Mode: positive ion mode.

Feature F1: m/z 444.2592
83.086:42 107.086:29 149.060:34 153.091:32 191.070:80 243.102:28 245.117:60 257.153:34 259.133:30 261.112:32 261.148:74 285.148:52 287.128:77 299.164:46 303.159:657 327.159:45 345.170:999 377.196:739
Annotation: Likely formula C22H34O8 ([M+NH4]+, ion C22H38NO8+). Confidence 0.92. Eluted at 7.6 min.
Peak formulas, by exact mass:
- 83.086: C6H11+
- 191.070: C11H11O3+
- 299.164: C19H23O3+
- 327.159: C20H23O4+
- 345.170: C20H25O5+
- 377.196: C21H29O6+

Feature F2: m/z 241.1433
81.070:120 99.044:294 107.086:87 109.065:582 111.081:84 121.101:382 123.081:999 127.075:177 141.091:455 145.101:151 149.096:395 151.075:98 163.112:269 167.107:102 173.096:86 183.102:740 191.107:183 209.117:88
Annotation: The ion is C13H21O4+. Confidence 1.00. Eluted at 7.6 min.
Peak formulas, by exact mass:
- 81.070: C6H9+
- 99.044: C5H7O2+
- 107.086: C8H11+
- 109.065: C7H9O+
- 111.081: C7H11O+
- 127.075: C7H11O2+
- 141.091: C8H13O2+
- 145.101: C11H13+
- 149.096: C10H13O+
- 151.075: C9H11O2+
- 163.112: C11H15O+
- 167.107: C10H15O2+
- 173.096: C12H13O+
- 183.102: C10H15O3+
- 191.107: C12H15O2+
- 209.117: C12H17O3+

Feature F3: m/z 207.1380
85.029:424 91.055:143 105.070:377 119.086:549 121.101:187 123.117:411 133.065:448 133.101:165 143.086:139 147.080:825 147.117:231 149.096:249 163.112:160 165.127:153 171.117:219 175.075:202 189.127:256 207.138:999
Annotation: The ion is C13H19O2+. Confidence 0.99. Eluted at 7.5 min.
Peak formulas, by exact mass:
- 85.029: C4H5O2+
- 91.055: C7H7+
- 105.070: C8H9+
- 119.086: C9H11+
- 123.117: C9H15+
- 133.065: C9H9O+
- 143.086: C11H11+
- 147.080: C10H11O+
- 147.117: C11H15+
- 149.096: C10H13O+
- 163.112: C11H15O+
- 165.127: C11H17O+
- 171.117: C13H15+
- 189.127: C13H17O+
- 207.138: C13H19O2+ precursor

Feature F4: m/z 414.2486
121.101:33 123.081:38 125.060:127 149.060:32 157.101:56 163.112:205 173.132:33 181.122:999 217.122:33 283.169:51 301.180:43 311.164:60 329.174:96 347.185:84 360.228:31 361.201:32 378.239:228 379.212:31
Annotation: Likely formula C21H32O7 ([M+NH4]+, ion C21H36NO7+). Confidence 0.94. Eluted at 7.5 min.
Peak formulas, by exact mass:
- 125.060: C7H9O2+
- 157.101: C12H13+
- 163.112: C11H15O+
- 181.122: C11H17O2+
- 283.169: C19H23O2+
- 301.180: C19H25O3+
- 311.164: C20H23O3+
- 329.174: C20H25O4+
- 347.185: C20H27O5+

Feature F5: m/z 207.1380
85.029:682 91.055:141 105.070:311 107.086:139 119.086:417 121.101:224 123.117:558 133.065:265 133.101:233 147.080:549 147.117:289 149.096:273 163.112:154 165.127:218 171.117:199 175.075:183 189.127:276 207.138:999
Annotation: The ion is C13H19O2+. Confidence 0.99. Eluted at 7.6 min.
Peak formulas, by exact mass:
- 85.029: C4H5O2+
- 91.055: C7H7+
- 105.070: C8H9+
- 107.086: C8H11+
- 119.086: C9H11+
- 123.117: C9H15+
- 133.065: C9H9O+
- 147.080: C10H11O+
- 147.117: C11H15+
- 149.096: C10H13O+
- 163.112: C11H15O+
- 165.127: C11H17O+
- 171.117: C13H15+
- 189.127: C13H17O+
- 207.138: C13H19O2+ precursor

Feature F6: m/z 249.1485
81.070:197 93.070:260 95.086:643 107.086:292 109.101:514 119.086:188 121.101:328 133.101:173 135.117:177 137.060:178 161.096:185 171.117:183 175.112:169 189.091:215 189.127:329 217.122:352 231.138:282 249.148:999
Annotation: The ion is C15H21O3+. Confidence 1.00. Eluted at 7.7 min.
Peak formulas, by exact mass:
- 81.070: C6H9+
- 93.070: C7H9+
- 95.086: C7H11+
- 107.086: C8H11+
- 109.101: C8H13+
- 119.086: C9H11+
- 135.117: C10H15+
- 137.060: C8H9O2+
- 161.096: C11H13O+
- 171.117: C13H15+
- 175.112: C12H15O+
- 189.091: C12H13O2+
- 189.127: C13H17O+
- 217.122: C14H17O2+
- 231.138: C15H19O2+
- 249.148: C15H21O3+ precursor

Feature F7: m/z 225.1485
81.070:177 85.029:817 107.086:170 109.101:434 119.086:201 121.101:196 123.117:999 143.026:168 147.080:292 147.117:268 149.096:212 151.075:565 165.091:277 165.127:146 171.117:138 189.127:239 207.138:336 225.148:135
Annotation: The ion is C13H21O3+. Confidence 1.00. Eluted at 7.6 min.
Peak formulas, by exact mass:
- 81.070: C6H9+
- 85.029: C4H5O2+
- 107.086: C8H11+
- 109.101: C8H13+
- 119.086: C9H11+
- 123.117: C9H15+
- 147.080: C10H11O+
- 147.117: C11H15+
- 149.096: C10H13O+
- 151.075: C9H11O2+
- 165.091: C10H13O2+
- 165.127: C11H17O+
- 171.117: C13H15+
- 189.127: C13H17O+
- 207.138: C13H19O2+
- 225.148: C13H21O3+ precursor

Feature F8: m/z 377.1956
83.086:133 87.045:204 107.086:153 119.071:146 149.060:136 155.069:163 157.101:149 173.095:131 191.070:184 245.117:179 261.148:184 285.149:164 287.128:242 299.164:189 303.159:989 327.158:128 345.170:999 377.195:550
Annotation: The ion is C21H29O6+. Confidence 1.00. Eluted at 7.6 min.
Peak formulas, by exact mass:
- 83.086: C6H11+
- 87.045: C4H7O2+
- 107.086: C8H11+
- 119.071: C5H11O3+
- 149.060: C9H9O2+
- 157.101: C12H13+
- 191.070: C11H11O3+
- 261.148: C16H21O3+
- 285.149: C18H21O3+
- 287.128: C17H19O4+
- 299.164: C19H23O3+
- 303.159: C18H23O4+
- 345.170: C20H25O5+
- 377.195: C21H29O6+ precursor

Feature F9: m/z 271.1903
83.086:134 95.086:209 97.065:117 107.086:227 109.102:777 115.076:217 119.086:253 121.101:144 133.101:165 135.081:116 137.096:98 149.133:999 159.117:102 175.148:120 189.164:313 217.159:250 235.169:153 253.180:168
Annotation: Likely formula C15H26O4 ([M+H]+, ion C15H27O4+). Confidence 0.92. Eluted at 7.6 min.
Peak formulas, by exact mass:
- 83.086: C6H11+
- 95.086: C7H11+
- 97.065: C6H9O+
- 107.086: C8H11+
- 109.102: C8H13+
- 115.076: C6H11O2+
- 119.086: C9H11+
- 135.081: C9H11O+
- 137.096: C9H13O+
- 149.133: C11H17+
- 159.117: C12H15+
- 175.148: C13H19+
- 189.164: C14H21+
- 217.159: C15H21O+
- 235.169: C15H23O2+
- 253.180: C15H25O3+

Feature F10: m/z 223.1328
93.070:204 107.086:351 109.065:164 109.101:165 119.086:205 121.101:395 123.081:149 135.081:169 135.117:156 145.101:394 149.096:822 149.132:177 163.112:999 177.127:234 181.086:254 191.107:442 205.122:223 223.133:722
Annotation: Level 3: related to the [M+H]+ ion of Eremofortin B, CC(C)=C1CC2(C)C(=CC1=O)C1OC1C(O)C2C, with -C2H2 (-26.0157 Da). So [M+H]+ of C13H18O3. The scaffold is a hypothesis. Eluted at 7.5 min.
Peak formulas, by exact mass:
- 93.070: C7H9+
- 107.086: C8H11+
- 109.065: C7H9O+
- 109.101: C8H13+
- 119.086: C9H11+
- 135.081: C9H11O+
- 135.117: C10H15+
- 145.101: C11H13+
- 149.096: C10H13O+
- 149.132: C11H17+
- 163.112: C11H15O+
- 177.127: C12H17O+
- 191.107: C12H15O2+
- 205.122: C13H17O2+
- 223.133: C13H19O3+ precursor

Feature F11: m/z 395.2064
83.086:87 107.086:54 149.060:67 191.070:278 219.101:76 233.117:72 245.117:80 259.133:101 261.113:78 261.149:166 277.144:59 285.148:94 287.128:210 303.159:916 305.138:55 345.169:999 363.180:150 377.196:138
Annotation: Likely formula C21H30O7 ([M+H]+, ion C21H31O7+). Confidence 0.91. Eluted at 7.5 min.
Peak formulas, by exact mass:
- 83.086: C6H11+
- 107.086: C8H11+
- 149.060: C9H9O2+
- 191.070: C11H11O3+
- 219.101: C13H15O3+
- 233.117: C14H17O3+
- 245.117: C15H17O3+
- 259.133: C16H19O3+
- 261.113: C15H17O4+
- 261.149: C16H21O3+
- 277.144: C16H21O4+
- 285.148: C18H21O3+
- 303.159: C18H23O4+
- 305.138: C17H21O5+
- 345.169: C20H25O5+
- 363.180: C20H27O6+
- 377.196: C21H29O6+

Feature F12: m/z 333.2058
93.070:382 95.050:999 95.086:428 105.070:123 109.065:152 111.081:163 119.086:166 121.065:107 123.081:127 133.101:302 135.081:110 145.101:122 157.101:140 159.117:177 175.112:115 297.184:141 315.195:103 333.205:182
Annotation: Likely formula C20H28O4 ([M+H]+, ion C20H29O4+). Confidence 0.80. Eluted at 7.6 min.
Peak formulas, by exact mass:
- 93.070: C7H9+
- 95.050: C6H7O+
- 95.086: C7H11+
- 105.070: C8H9+
- 109.065: C7H9O+
- 111.081: C7H11O+
- 119.086: C9H11+
- 121.065: C8H9O+
- 135.081: C9H11O+
- 145.101: C11H13+
- 157.101: C12H13+
- 159.117: C12H15+
- 175.112: C12H15O+
- 297.184: C20H25O2+
- 333.205: C20H29O4+ precursor

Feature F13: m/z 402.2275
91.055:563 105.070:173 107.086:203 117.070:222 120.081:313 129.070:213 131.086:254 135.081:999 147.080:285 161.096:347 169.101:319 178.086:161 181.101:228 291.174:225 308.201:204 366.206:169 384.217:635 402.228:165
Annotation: The ion is C23H32NO5+. Confidence 0.97. Eluted at 7.6 min.
Peak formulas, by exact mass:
- 91.055: C7H7+
- 105.070: C8H9+
- 107.086: C8H11+
- 117.070: C9H9+
- 120.081: C8H10N+
- 129.070: C10H9+
- 131.086: C10H11+
- 135.081: C9H11O+
- 147.080: C10H11O+
- 161.096: C11H13O+
- 169.101: C13H13+
- 178.086: C10H12NO2+
- 181.101: C14H13+
- 291.174: C21H23O+
- 308.201: C21H26NO+
- 366.206: C23H28NO3+
- 384.217: C23H30NO4+
- 402.228: C23H32NO5+ precursor

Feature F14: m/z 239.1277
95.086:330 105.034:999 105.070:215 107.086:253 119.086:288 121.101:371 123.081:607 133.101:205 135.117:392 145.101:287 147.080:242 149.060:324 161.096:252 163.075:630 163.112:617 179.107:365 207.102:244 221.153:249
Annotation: Likely formula C13H18O4 ([M+H]+, ion C13H19O4+). Confidence 0.71. Eluted at 7.6 min.
Peak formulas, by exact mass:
- 95.086: C7H11+
- 105.034: C7H5O+
- 105.070: C8H9+
- 107.086: C8H11+
- 119.086: C9H11+
- 135.117: C10H15+
- 145.101: C11H13+
- 147.080: C10H11O+
- 149.060: C9H9O2+
- 161.096: C11H13O+
- 163.075: C10H11O2+
- 163.112: C11H15O+
- 179.107: C11H15O2+
- 207.102: C12H15O3+

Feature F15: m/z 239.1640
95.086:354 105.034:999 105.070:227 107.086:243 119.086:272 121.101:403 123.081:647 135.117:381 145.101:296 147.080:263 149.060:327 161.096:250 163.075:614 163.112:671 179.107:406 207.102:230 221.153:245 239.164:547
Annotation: The ion is C14H23O3+. Confidence 1.00. Eluted at 7.6 min.
Peak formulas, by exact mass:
- 95.086: C7H11+
- 105.034: C7H5O+
- 105.070: C8H9+
- 107.086: C8H11+
- 119.086: C9H11+
- 135.117: C10H15+
- 145.101: C11H13+
- 161.096: C11H13O+
- 163.112: C11H15O+
- 179.107: C11H15O2+
- 221.153: C14H21O2+
- 239.164: C14H23O3+ precursor

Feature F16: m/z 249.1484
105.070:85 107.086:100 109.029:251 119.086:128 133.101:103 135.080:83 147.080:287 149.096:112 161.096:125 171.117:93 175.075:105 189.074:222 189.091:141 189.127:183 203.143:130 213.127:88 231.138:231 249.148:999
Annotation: The ion is C15H21O3+. Confidence 1.00. Eluted at 7.5 min.
Peak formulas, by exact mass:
- 105.070: C8H9+
- 107.086: C8H11+
- 109.029: C6H5O2+
- 119.086: C9H11+
- 135.080: C9H11O+
- 147.080: C10H11O+
- 149.096: C10H13O+
- 161.096: C11H13O+
- 171.117: C13H15+
- 175.075: C11H11O2+
- 189.091: C12H13O2+
- 189.127: C13H17O+
- 203.143: C14H19O+
- 213.127: C15H17O+
- 231.138: C15H19O2+
- 249.148: C15H21O3+ precursor

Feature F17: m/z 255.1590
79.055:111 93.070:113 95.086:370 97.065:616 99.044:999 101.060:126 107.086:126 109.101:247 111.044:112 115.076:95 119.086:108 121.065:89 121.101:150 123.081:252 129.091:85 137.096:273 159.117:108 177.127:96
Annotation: The ion is C14H23O4+. Confidence 0.99. Eluted at 7.5 min.
Peak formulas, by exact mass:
- 79.055: C6H7+
- 93.070: C7H9+
- 95.086: C7H11+
- 97.065: C6H9O+
- 99.044: C5H7O2+
- 101.060: C5H9O2+
- 107.086: C8H11+
- 109.101: C8H13+
- 111.044: C6H7O2+
- 115.076: C6H11O2+
- 119.086: C9H11+
- 121.065: C8H9O+
- 129.091: C7H13O2+
- 137.096: C9H13O+
- 159.117: C12H15+
- 177.127: C12H17O+

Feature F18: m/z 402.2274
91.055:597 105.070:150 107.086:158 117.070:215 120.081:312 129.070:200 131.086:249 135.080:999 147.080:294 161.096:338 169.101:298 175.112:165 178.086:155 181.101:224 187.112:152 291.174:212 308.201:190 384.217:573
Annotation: The ion is C23H32NO5+. Confidence 0.97. Eluted at 7.5 min.
Peak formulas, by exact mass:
- 91.055: C7H7+
- 105.070: C8H9+
- 107.086: C8H11+
- 117.070: C9H9+
- 120.081: C8H10N+
- 129.070: C10H9+
- 131.086: C10H11+
- 135.080: C9H11O+
- 147.080: C10H11O+
- 161.096: C11H13O+
- 169.101: C13H13+
- 175.112: C12H15O+
- 178.086: C10H12NO2+
- 181.101: C14H13+
- 187.112: C13H15O+
- 291.174: C21H23O+
- 308.201: C21H26NO+
- 384.217: C23H30NO4+

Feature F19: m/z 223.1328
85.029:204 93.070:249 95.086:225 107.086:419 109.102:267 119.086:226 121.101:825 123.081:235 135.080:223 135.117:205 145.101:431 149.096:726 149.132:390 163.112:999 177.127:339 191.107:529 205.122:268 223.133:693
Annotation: Level 3: related to the [M+H]+ ion of Eremofortin B, CC(C)=C1CC2(C)C(=CC1=O)C1OC1C(O)C2C, with -C2H2 (-26.0157 Da). Formula C13H18O3, [M+H]+. The link is tentative. Eluted at 7.7 min.
Peak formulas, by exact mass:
- 93.070: C7H9+
- 95.086: C7H11+
- 107.086: C8H11+
- 109.102: C8H13+
- 119.086: C9H11+
- 135.080: C9H11O+
- 135.117: C10H15+
- 145.101: C11H13+
- 149.096: C10H13O+
- 149.132: C11H17+
- 163.112: C11H15O+
- 177.127: C12H17O+
- 191.107: C12H15O2+
- 205.122: C13H17O2+
- 223.133: C13H19O3+ precursor

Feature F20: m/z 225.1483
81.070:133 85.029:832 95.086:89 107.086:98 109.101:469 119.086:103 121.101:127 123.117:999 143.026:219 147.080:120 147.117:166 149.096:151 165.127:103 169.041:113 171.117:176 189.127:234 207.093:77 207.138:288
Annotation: The ion is C13H21O3+. Confidence 1.00. Eluted at 7.5 min.
Peak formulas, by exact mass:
- 81.070: C6H9+
- 85.029: C4H5O2+
- 95.086: C7H11+
- 107.086: C8H11+
- 109.101: C8H13+
- 119.086: C9H11+
- 123.117: C9H15+
- 147.080: C10H11O+
- 147.117: C11H15+
- 149.096: C10H13O+
- 165.127: C11H17O+
- 171.117: C13H15+
- 189.127: C13H17O+
- 207.138: C13H19O2+

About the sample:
Source given for the study: environmental samples
Acquired on: Q Exactive
Extract: PPL solid-phase extraction
Material: seawater dissolved organic matter
Dataset: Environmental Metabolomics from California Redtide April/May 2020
